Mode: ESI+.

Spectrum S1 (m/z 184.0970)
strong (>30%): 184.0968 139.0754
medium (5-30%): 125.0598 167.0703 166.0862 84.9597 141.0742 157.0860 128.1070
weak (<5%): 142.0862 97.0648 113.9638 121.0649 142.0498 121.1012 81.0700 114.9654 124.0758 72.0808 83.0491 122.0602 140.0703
C9H14NO3+; most likely C9H13NO3 as [M+H]+. No structure assigned. Eluted at 1.1 min.
Peaks:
184.0968: C9H14NO3+ precursor
167.0703: C9H11O3+ loss of NH3
166.0862: C9H12NO2+ loss of H2O
157.0860: C8H13O3+ loss of HCN
142.0862: C7H12NO2+ loss of C2H2O
142.0498: C6H8NO3+ loss of C3H6
140.0703: C7H10NO2+ loss of C2H4O
139.0754: C8H11O2+ loss of CH3NO
128.1070: C7H14NO+ loss of C2O2
125.0598: C7H9O2+ loss of C2H5NO
124.0758: C7H10NO+ loss of C2H4O2
122.0602: C7H8NO+ loss of C2H6O2
121.0649: C8H9O+ loss of CH5NO2
97.0648: C6H9O+ loss of C3H5NO2
83.0491: C5H7O+
81.0700: C6H9+
72.0808: C4H10N+
Ranked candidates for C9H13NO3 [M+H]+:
3-Aipta, CC(=O)C1=C(O)C(C(C)C)NC1=O, p=19%
something else, p=81%

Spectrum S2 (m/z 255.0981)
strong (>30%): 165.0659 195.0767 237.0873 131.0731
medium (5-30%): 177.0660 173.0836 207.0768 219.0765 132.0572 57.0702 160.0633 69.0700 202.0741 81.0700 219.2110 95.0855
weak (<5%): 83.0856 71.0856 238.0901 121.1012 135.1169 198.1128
Composition C11H15N2O5+; not identified further. Eluted at 1.2 min.
Peaks:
237.0873: C11H13N2O4+ loss of H2O
219.0765: C11H11N2O3+ loss of 2 H2O
207.0768: C10H11N2O3+ loss of CH4O2
195.0767: C9H11N2O3+ loss of C2H4O2
177.0660: C9H9N2O2+ loss of C2H6O3
165.0659: C8H9N2O2+ loss of C3H6O3
135.1169: C10H15+
131.0731: C9H9N+•
121.1012: C9H13+
95.0855: C7H11+
83.0856: C6H11+
81.0700: C6H9+
71.0856: C5H11+
69.0700: C5H9+
57.0702: C4H9+

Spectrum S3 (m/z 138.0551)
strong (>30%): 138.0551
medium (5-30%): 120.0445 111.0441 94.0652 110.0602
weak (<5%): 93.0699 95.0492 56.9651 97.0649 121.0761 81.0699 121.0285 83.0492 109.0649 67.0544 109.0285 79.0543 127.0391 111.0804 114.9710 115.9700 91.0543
Composition C7H8NO2+; not identified further. Eluted at 0.8 min.
Peaks:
138.0551: C7H8NO2+ precursor
121.0285: C7H5O2+ loss of NH3
120.0445: C7H6NO+ loss of H2O
111.0441: C6H7O2+ loss of HCN
110.0602: C6H8NO+ loss of CO
109.0285: C6H5O2+ loss of CH3N
95.0492: C6H7O+ loss of HNCO
94.0652: C6H8N+ loss of CO2
83.0492: C5H7O+ loss of C2HNO
79.0543: C6H7+ loss of CHNO2
67.0544: C5H7+ loss of C2HNO2

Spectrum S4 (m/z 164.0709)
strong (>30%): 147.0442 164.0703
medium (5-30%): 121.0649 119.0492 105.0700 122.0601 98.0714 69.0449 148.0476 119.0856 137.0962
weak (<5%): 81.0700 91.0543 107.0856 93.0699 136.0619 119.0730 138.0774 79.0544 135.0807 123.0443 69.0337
Composition C9H10NO2+; not identified further. Eluted at 1.2 min.
Peaks:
164.0703: C9H10NO2+ precursor
147.0442: C9H7O2+ loss of NH3
122.0601: C7H8NO+ loss of C2H2O
121.0649: C8H9O+ loss of HNCO
119.0492: C8H7O+ loss of CH3NO
105.0700: C8H9+ loss of CHNO2
91.0543: C7H7+ loss of C2H3NO2
81.0700: C6H9+ loss of C3HNO2

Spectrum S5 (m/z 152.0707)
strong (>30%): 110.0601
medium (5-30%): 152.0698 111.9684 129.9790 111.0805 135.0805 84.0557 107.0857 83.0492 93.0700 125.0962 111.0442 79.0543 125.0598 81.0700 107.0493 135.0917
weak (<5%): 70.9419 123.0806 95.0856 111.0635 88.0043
C8H10NO2+; most likely C8H9NO2 as [M+H]+. No structure assigned. Eluted at 1.2 min.
Peaks:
152.0698: C8H10NO2+ precursor
125.0598: C7H9O2+ loss of HCN
111.0442: C6H7O2+ loss of C2H3N
110.0601: C6H8NO+ loss of C2H2O
107.0493: C7H7O+ loss of CH3NO
93.0700: C7H9+ loss of CHNO2
83.0492: C5H7O+ loss of C3H3NO
81.0700: C6H9+ loss of C2HNO2
79.0543: C6H7+ loss of C2H3NO2
Ranked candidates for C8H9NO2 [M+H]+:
Acetaminophen, CC(=O)Nc1ccc(O)cc1, p=35%
3-Acetamidophenol, CC(=O)Nc1cccc(O)c1, p=6%
something else, p=59%

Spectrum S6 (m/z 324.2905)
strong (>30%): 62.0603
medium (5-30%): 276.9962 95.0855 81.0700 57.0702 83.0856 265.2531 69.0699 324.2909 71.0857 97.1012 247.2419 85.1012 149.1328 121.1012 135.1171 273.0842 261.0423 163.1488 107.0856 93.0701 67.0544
[M+H]+ of NAE 18:2, C20H37NO2 (rule-based lipid annotation). Eluted at 0.8 min.
Peaks:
324.2909: C20H38NO2+ precursor
265.2531: C18H33O+ loss of C2H5NO
247.2419: C18H31+ loss of C2H7NO2
163.1488: C12H19+
149.1328: C11H17+
135.1171: C10H15+
121.1012: C9H13+
107.0856: C8H11+
97.1012: C7H13+
95.0855: C7H11+
93.0701: C7H9+
85.1012: C6H13+
83.0856: C6H11+
81.0700: C6H9+
71.0857: C5H11+
69.0699: C5H9+
67.0544: C5H7+
62.0603: C2H8NO+
57.0702: C4H9+

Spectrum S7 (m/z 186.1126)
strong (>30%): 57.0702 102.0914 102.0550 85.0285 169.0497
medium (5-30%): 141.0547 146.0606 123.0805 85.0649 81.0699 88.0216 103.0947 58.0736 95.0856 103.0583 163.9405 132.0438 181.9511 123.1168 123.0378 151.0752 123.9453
Composition C9H16NO3+; not identified further. Eluted at 1.0 min.
Peaks:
151.0752: C9H11O2+ loss of H2O + NH3
141.0547: C7H9O3+ loss of C2H7N
123.0805: C8H11O+ loss of CH5NO2
102.0914: C5H12NO+ loss of C4H4O2
102.0550: C4H8NO2+ loss of C5H8O
95.0856: C7H11+ loss of C2H5NO3
85.0649: C5H9O+
85.0285: C4H5O2+
81.0699: C6H9+
57.0702: C4H9+

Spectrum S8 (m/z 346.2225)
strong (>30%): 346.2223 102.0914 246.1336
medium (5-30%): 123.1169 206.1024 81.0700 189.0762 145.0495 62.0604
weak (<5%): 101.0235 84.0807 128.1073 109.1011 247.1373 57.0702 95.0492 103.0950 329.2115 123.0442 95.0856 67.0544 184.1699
C17H32NO6+; most likely C17H31NO6 as [M+H]+. No structure assigned. Eluted at 0.8 min.
Peaks:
346.2223: C17H32NO6+ precursor
246.1336: C11H20NO5+
206.1024: C8H16NO5+
189.0762: C8H13O5+
145.0495: C6H9O4+
123.1169: C9H15+
102.0914: C5H12NO+
101.0235: C4H5O3+
84.0807: C5H10N+
81.0700: C6H9+
62.0604: C2H8NO+
Ranked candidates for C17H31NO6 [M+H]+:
CC1(C)CC(O)CC(C)(C)N1CCOC(=O)CCC(=O)OCCO (in silico), p=16%
COC(=O)CC(OCCN1C(C)(C)CC(O)CC1(C)C)C(=O)OC, p=3%
something else, p=81%

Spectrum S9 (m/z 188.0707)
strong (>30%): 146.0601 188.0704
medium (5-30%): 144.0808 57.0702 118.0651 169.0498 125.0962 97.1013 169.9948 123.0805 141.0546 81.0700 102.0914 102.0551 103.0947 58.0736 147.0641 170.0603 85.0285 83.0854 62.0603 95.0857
Composition C11H10NO2+; not identified further. Eluted at 0.8 min.
Peaks:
188.0704: C11H10NO2+ precursor
170.0603: C11H8NO+ loss of H2O
146.0601: C9H8NO+ loss of C2H2O
144.0808: C10H10N+ loss of CO2
118.0651: C8H8N+ loss of C3H2O2
85.0285: C4H5O2+

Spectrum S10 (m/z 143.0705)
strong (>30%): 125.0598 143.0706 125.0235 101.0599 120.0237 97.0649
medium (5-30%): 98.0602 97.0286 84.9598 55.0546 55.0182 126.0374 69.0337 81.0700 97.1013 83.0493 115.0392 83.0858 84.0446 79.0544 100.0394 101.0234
Composition C7H11O3+; not identified further. Eluted at 1.1 min.
Peaks:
143.0706: C7H11O3+ precursor
125.0598: C7H9O2+ loss of H2O
115.0392: C5H7O3+ loss of C2H4
101.0599: C5H9O2+ loss of C2H2O
101.0234: C4H5O3+ loss of C3H6
97.0649: C6H9O+ loss of CH2O2
97.0286: C5H5O2+ loss of C2H6O
83.0493: C5H7O+ loss of C2H4O2
81.0700: C6H9+ loss of CH2O3
79.0544: C6H7+ loss of CH2O2 + H2O
69.0337: C4H5O+ loss of C3H6O2
55.0546: C4H7+ loss of C3H4O3
55.0182: C3H3O+ loss of C4H8O2

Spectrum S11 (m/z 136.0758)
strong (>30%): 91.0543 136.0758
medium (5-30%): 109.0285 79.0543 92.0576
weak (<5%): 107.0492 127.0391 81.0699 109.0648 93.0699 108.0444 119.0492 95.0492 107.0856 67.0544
Composition C8H10NO+; not identified further. Eluted at 1.4 min.
Peaks:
136.0758: C8H10NO+ precursor
107.0492: C7H7O+ loss of CH3N
91.0543: C7H7+ loss of CH3NO
79.0543: C6H7+ loss of C2H3NO

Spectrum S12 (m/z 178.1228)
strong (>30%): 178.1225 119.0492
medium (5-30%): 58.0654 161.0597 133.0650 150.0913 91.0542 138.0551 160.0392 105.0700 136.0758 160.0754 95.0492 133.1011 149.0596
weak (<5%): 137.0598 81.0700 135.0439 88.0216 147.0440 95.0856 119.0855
Composition C11H16NO+; not identified further. Eluted at 1.0 min.
Peaks:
178.1225: C11H16NO+ precursor
150.0913: C9H12NO+ loss of C2H4
136.0758: C8H10NO+ loss of C3H6
133.1011: C10H13+ loss of CH3NO
133.0650: C9H9O+ loss of C2H7N
119.0855: C9H11+ loss of C2H5NO
119.0492: C8H7O+ loss of C3H9N
105.0700: C8H9+ loss of C3H7NO
95.0856: C7H11+ loss of C4H5NO
95.0492: C6H7O+ loss of C5H9N
91.0542: C7H7+ loss of C4H9NO
81.0700: C6H9+ loss of C5H7NO
58.0654: C3H8N+
Ranked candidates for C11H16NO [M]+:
(2-formylphenyl)methyl-trimethylazanium, C[N+](C)(C)Cc1ccccc1C=O, p=25%
trimethyl(phenacyl)azanium, C[N+](C)(C)CC(=O)c1ccccc1, p=4%
(3-formylphenyl)methyl-trimethylazanium, C[N+](C)(C)Cc1cccc(C=O)c1, p=3%
something else, p=68%

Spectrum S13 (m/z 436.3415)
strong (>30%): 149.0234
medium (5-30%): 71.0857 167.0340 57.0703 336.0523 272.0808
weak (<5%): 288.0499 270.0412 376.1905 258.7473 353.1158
C26H46NO4+; most likely C26H42O4 as [M+NH4]+. No structure assigned. Eluted at 1.0 min.
Peaks:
167.0340: C8H7O4+
149.0234: C8H5O3+
71.0857: C5H11+
57.0703: C4H9+
Ranked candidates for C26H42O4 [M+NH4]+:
Dinonyl phthalate, CCCCCCCCCOC(=O)c1ccccc1C(=O)OCCCCCCCCC, p=11%
Octyl decyl phthalate, CCCCCCCCCCOC(=O)c1ccccc1C(=O)OCCCCCCCC, p=5%
1-O-heptyl 2-O-undecyl benzene-1,2-dicarboxylate, CCCCCCCCCCCOC(=O)c1ccccc1C(=O)OCCCCCCC, p=4%
bis(2-ethylheptyl) benzene-1,2-dicarboxylate, CCCCCC(CC)COC(=O)c1ccccc1C(=O)OCC(CC)CCCCC, p=3%
something else, p=77%

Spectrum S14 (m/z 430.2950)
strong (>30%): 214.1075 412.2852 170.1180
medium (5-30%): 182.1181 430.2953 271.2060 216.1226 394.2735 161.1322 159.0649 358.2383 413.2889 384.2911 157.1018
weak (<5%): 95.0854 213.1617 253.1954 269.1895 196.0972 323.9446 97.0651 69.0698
[M+H]+ of C26H39NO4; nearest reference CC1CC(C)C2C(C=CC(C3(C)OC3C)C2C(=O)c2c(O)c(C(C)CC)n(C)c2O)C1, or a close isomer. Eluted at 1.0 min.
Peaks:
430.2953: C26H40NO4+ precursor
412.2852: C26H38NO3+ loss of H2O
394.2735: C26H36NO2+ loss of 2 H2O
384.2911: C25H38NO2+ loss of CH2O2
358.2383: C22H32NO3+ loss of C4H8O
214.1075: C10H16NO4+
196.0972: C10H14NO3+
182.1181: C10H16NO2+
170.1180: C9H16NO2+
161.1322: C12H17+
97.0651: C6H9O+
95.0854: C7H11+
69.0698: C5H9+

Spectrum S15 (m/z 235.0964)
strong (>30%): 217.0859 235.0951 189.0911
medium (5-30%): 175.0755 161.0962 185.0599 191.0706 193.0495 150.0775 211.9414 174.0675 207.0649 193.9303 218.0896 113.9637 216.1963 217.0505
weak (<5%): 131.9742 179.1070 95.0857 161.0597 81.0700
C13H15O4+; most likely C13H14O4 as [M+H]+. No structure assigned. Eluted at 0.8 min.
Peaks:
235.0951: C13H15O4+ precursor
217.0859: C13H13O3+ loss of H2O
207.0649: C11H11O4+ loss of C2H4
193.0495: C10H9O4+ loss of C3H6
191.0706: C11H11O3+ loss of C2H4O
189.0911: C12H13O2+ loss of CH2O2
185.0599: C12H9O2+ loss of CH6O2
179.1070: C11H15O2+ loss of C2O2
175.0755: C11H11O2+ loss of C2H4O2
161.0962: C11H13O+ loss of C2H2O3
161.0597: C10H9O2+ loss of C3H6O2
95.0857: C7H11+

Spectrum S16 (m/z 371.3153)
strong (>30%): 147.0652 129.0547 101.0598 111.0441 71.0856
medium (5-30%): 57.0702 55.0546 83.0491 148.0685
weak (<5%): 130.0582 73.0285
Level 2: Di(2-ethylhexyl) adipate | C22H42O4 | [M+H]+ | CCCCC(CC)COC(=O)CCCCC(=O)OCC(CC)CCCC. Eluted at 1.2 min.
Peaks:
147.0652: C6H11O4+
129.0547: C6H9O3+
111.0441: C6H7O2+
101.0598: C5H9O2+
83.0491: C5H7O+
71.0856: C5H11+
57.0702: C4H9+
55.0546: C4H7+

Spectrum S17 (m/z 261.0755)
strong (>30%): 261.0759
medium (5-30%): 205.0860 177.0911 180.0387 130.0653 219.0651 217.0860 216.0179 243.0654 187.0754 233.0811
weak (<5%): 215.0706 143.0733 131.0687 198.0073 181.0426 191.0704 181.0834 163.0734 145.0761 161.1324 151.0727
Composition C14H13O5+; not identified further. Eluted at 0.9 min.
Peaks:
261.0759: C14H13O5+ precursor
243.0654: C14H11O4+ loss of H2O
233.0811: C13H13O4+ loss of CO
219.0651: C12H11O4+ loss of C2H2O
217.0860: C13H13O3+ loss of CO2
215.0706: C13H11O3+ loss of CH2O2
205.0860: C12H13O3+ loss of C2O2
191.0704: C11H11O3+ loss of C3H2O2
187.0754: C12H11O2+ loss of C2H2O3
177.0911: C11H13O2+ loss of C3O3
Ranked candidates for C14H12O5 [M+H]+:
COc1cc(O)c2c(=O)oc3c(c2c1)C(=O)CC3C, p=5%
1-deoxyrubralactone, COc1cc(O)c2c(=O)oc3c(c2c1)C(C)CC3=O, p=5%
6-hydroxy-2,3,8-trimethyl-4-oxochromene-5,7-dicarbaldehyde, Cc1oc2c(C)c(C=O)c(O)c(C=O)c2c(=O)c1C, p=4%
something else, p=86%

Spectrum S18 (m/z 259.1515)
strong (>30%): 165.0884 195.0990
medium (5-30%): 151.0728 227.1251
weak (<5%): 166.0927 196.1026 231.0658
C9H19N6O3+; most likely C9H18N6O3 as [M+H]+. No structure assigned. Eluted at 1.3 min.
Peaks:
227.1251: C8H15N6O2+ loss of CH4O
195.0990: C7H11N6O+ loss of C2H8O2
165.0884: C6H9N6+ loss of C3H10O3
Ranked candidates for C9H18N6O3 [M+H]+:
COCNc1nc(NCOC)nc(NCOC)n1, p=45%
COCNc1nc(N)nc(N(COC)COC)n1, p=24%
something else, p=31%

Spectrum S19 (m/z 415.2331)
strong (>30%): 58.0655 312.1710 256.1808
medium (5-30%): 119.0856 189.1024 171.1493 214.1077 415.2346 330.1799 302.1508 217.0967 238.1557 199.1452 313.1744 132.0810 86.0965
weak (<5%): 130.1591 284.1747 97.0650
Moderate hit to Tentoxin, CC(C)CC1NC(=O)C(C)N(C)C(=O)CNC(=O)C(=Cc2ccccc2)N(C)C1=O; C22H30N4O4 as [M+H]+. The formula is firmer than the structure. Eluted at 1.5 min.
Peaks:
415.2346: C22H31N4O4+ precursor
312.1710: C18H22N3O2+
302.1508: C16H20N3O3+
284.1747: C17H22N3O+
256.1808: C16H22N3+
238.1557: C12H20N3O2+
217.0967: C12H13N2O2+
199.1452: C10H19N2O2+
189.1024: C11H13N2O+
171.1493: C9H19N2O+
132.0810: C9H10N+
86.0965: C5H12N+
58.0655: C3H8N+

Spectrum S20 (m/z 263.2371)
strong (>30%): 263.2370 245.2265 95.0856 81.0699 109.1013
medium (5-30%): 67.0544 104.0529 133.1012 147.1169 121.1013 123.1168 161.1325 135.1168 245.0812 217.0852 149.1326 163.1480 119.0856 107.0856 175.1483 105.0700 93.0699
Composition C18H31O+; not identified further. Eluted at 1.5 min.
Peaks:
263.2370: C18H31O+ precursor
245.2265: C18H29+ loss of H2O
175.1483: C13H19+ loss of C5H12O
163.1480: C12H19+
161.1325: C12H17+
149.1326: C11H17+
147.1169: C11H15+
135.1168: C10H15+
133.1012: C10H13+
123.1168: C9H15+
121.1013: C9H13+
119.0856: C9H11+
109.1013: C8H13+
107.0856: C8H11+
105.0700: C8H9+
95.0856: C7H11+
93.0699: C7H9+
81.0699: C6H9+
67.0544: C5H7+

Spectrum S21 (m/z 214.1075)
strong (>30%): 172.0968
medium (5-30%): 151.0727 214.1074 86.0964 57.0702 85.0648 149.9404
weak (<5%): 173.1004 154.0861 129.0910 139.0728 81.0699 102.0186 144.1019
Composition C10H16NO4+; not identified further. Eluted at 1.3 min.
Peaks:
214.1074: C10H16NO4+ precursor
172.0968: C8H14NO3+ loss of C2H2O
86.0964: C5H12N+
85.0648: C5H9O+
57.0702: C4H9+

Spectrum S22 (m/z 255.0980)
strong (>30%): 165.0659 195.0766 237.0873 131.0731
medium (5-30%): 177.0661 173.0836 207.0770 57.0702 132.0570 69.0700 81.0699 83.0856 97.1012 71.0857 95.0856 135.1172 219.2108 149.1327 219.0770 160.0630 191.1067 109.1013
Composition C11H15N2O5+; not identified further. Eluted at 1.5 min.
Peaks:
237.0873: C11H13N2O4+ loss of H2O
219.0770: C11H11N2O3+ loss of 2 H2O
207.0770: C10H11N2O3+ loss of CH4O2
195.0766: C9H11N2O3+ loss of C2H4O2
177.0661: C9H9N2O2+ loss of C2H6O3
165.0659: C8H9N2O2+ loss of C3H6O3
135.1172: C10H15+
131.0731: C9H9N+•
109.1013: C8H13+
97.1012: C7H13+
95.0856: C7H11+
83.0856: C6H11+
81.0699: C6H9+
71.0857: C5H11+
69.0700: C5H9+
57.0702: C4H9+

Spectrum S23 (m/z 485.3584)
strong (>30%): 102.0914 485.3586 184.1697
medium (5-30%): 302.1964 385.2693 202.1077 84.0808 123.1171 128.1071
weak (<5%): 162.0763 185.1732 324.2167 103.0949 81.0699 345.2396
C26H49N2O6+; most likely C26H48N2O6 as [M+H]+. No structure assigned. Eluted at 0.9 min.
Peaks:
485.3586: C26H49N2O6+ precursor
385.2693: C20H37N2O5+
302.1964: C15H28NO5+
202.1077: C9H16NO4+
184.1697: C11H22NO+
128.1071: C7H14NO+
123.1171: C9H15+
102.0914: C5H12NO+
84.0808: C5H10N+
Ranked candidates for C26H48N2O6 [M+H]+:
CC1(C)CC(OC(=O)CCC(=O)OC2CC(C)(C)N(CCO)C(C)(C)C2)CC(C)(C)N1CCO, p=49%
CCON1C(C)(C)CC(OC(=O)CCC(=O)OC2CC(C)(C)N(OCC)C(C)(C)C2)CC1(C)C, p=5%
something else, p=46%

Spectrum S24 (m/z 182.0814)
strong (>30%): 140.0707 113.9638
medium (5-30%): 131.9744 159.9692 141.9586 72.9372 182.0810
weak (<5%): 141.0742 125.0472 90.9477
C9H12NO3+; most likely C9H11NO3 as [M+H]+. No structure assigned. Eluted at 0.9 min.
Peaks:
182.0810: C9H12NO3+ precursor
140.0707: C7H10NO2+ loss of C2H2O

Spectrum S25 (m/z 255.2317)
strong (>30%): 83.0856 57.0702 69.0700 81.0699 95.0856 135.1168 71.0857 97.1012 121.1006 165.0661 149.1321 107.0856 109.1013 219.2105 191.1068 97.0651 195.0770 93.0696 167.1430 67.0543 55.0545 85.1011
Precursor ion composition C16H31O2+; no structure assigned. Eluted at 1.1 min.
Peaks:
219.2105: C16H27+ loss of 2 H2O
167.1430: C11H19O+ loss of C5H12O
135.1168: C10H15+
121.1006: C9H13+
109.1013: C8H13+
107.0856: C8H11+
97.1012: C7H13+
97.0651: C6H9O+
95.0856: C7H11+
93.0696: C7H9+
85.1011: C6H13+
83.0856: C6H11+
81.0699: C6H9+
71.0857: C5H11+
69.0700: C5H9+
67.0543: C5H7+
57.0702: C4H9+
55.0545: C4H7+

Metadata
Species named by the depositors: Alternaria
Mass spectrometer: Q Exactive
Method: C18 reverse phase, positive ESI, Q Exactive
Material: fungal culture extract
Extract: ethyl acetate
Time: 3 weeks
Data set: Chemical and Genetic Fungal Diversity
